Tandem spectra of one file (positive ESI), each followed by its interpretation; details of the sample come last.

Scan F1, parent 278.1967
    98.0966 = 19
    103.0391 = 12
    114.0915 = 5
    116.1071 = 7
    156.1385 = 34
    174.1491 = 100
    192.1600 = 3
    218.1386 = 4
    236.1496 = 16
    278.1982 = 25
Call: Composition C13H28NO5+; not identified further. (p = 0.97). Observed at 43 s.
Peaks:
  m/z 98.0966 C6H12N+ (C7H16O5 lost)
  m/z 103.0391 C4H7O3+ (C9H21NO2 lost)
  m/z 114.0915 C6H12NO+ (C7H16O4 lost)
  m/z 116.1071 C6H14NO+ (C7H14O4 lost)
  m/z 156.1385 C9H18NO+ (C4H10O4 lost)
  m/z 174.1491 C9H20NO2+ (C4H8O3 lost)
  m/z 236.1496 C10H22NO5+ (C3H6 lost)
  m/z 278.1982 precursor

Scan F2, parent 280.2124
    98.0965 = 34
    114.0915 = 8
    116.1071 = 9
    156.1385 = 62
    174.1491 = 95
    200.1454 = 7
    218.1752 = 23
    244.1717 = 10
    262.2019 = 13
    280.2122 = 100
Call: C13H30NO5+; most likely C13H29NO5 as [M+H]+. No structure assigned. (p = 0.98). Observed at 42 s.
Peaks:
  m/z 98.0965 C6H12N+ (C7H18O5 lost)
  m/z 114.0915 C6H12NO+ (C7H18O4 lost)
  m/z 116.1071 C6H14NO+ (C7H16O4 lost)
  m/z 174.1491 C9H20NO2+ (C4H10O3 lost)
  m/z 218.1752 C11H24NO3+ (C2H6O2 lost)
  m/z 262.2019 C13H28NO4+ (H2O lost)
  m/z 280.2122 precursor

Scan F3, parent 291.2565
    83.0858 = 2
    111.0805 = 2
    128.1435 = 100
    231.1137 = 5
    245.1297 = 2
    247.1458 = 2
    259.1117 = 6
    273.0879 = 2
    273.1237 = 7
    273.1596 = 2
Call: No confident match or formula. Observed at 42 s.

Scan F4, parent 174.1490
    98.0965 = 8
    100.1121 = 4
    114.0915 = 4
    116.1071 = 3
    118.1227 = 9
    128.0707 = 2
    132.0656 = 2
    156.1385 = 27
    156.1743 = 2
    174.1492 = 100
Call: Composition C9H20NO2+; not identified further. (p = 1.00). Observed at 55 s.
Peaks:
  m/z 98.0965 C6H12N+ (C3H8O2 lost)
  m/z 100.1121 C6H14N+ (C3H6O2 lost)
  m/z 114.0915 C6H12NO+ (C3H8O lost)
  m/z 116.1071 C6H14NO+ (C3H6O lost)
  m/z 118.1227 C6H16NO+ (C3H4O lost)
  m/z 156.1385 C9H18NO+ (H2O lost)
  m/z 174.1492 precursor

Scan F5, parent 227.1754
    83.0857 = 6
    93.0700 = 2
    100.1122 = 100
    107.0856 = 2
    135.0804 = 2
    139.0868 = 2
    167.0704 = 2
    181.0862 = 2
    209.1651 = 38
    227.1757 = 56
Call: Composition C12H23N2O2+; not identified further. (p = 1.00). Observed at 8 s.
Peaks:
  m/z 83.0857 C6H11+ (C6H12N2O2 lost)
  m/z 100.1122 C6H14N+ (C6H9NO2 lost)
  m/z 209.1651 C12H21N2O+ (H2O lost)
  m/z 227.1757 precursor

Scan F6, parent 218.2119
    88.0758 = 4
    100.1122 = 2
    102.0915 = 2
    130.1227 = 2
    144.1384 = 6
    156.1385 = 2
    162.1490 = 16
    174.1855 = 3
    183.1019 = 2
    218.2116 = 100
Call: Composition C12H28NO2+; not identified further. (p = 0.96). Observed at 43 s.
Possible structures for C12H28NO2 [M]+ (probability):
  dibutyl-bis(2-hydroxyethyl)azanium, CCCC[N+](CCO)(CCO)CCCC 0.30
  not listed 0.70
Peaks:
  m/z 88.0758 C4H10NO+ (C8H18O lost)
  m/z 100.1122 C6H14N+ (C6H14O2 lost)
  m/z 102.0915 C5H12NO+ (C7H16O lost)
  m/z 130.1227 C7H16NO+ (C5H12O lost)
  m/z 144.1384 C8H18NO+ (C4H10O lost)
  m/z 156.1385 C9H18NO+ (C3H10O lost)
  m/z 162.1490 C8H20NO2+ (C4H8 lost)
  m/z 174.1855 C10H24NO+ (C2H4O lost)
  m/z 218.2116 precursor

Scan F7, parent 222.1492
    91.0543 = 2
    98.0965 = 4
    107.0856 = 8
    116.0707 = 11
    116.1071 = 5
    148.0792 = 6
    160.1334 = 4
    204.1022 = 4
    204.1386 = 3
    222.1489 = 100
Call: Composition C13H20NO2+; not identified further. (p = 0.99). Observed at 40 s.
Peaks:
  m/z 91.0543 C7H7+ (C6H13NO2 lost)
  m/z 98.0965 C6H12N+ (C7H8O2 lost)
  m/z 107.0856 C8H11+ (C5H9NO2 lost)
  m/z 116.0707 C5H10NO2+ (C8H10 lost)
  m/z 116.1071 C6H14NO+ (C7H6O lost)
  m/z 204.1386 C13H18NO+ (H2O lost)
  m/z 222.1489 precursor

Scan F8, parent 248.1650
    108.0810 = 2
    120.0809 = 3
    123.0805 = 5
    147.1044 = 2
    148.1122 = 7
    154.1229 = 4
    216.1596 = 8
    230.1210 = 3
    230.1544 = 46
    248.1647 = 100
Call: C15H22NO2+; most likely C15H21NO2 as [M+H]+. No structure assigned. (p = 0.71). Observed at 41 s.
Peaks:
  m/z 120.0809 C8H10N+ (C7H12O2 lost)
  m/z 148.1122 C10H14N+ (C5H8O2 lost)
  m/z 154.1229 C9H16NO+ (C6H6O lost)
  m/z 230.1544 C15H20NO+ (H2O lost)
  m/z 248.1647 precursor

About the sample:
Source given for the study: environmental samples
Instrument: Q Exactive
Study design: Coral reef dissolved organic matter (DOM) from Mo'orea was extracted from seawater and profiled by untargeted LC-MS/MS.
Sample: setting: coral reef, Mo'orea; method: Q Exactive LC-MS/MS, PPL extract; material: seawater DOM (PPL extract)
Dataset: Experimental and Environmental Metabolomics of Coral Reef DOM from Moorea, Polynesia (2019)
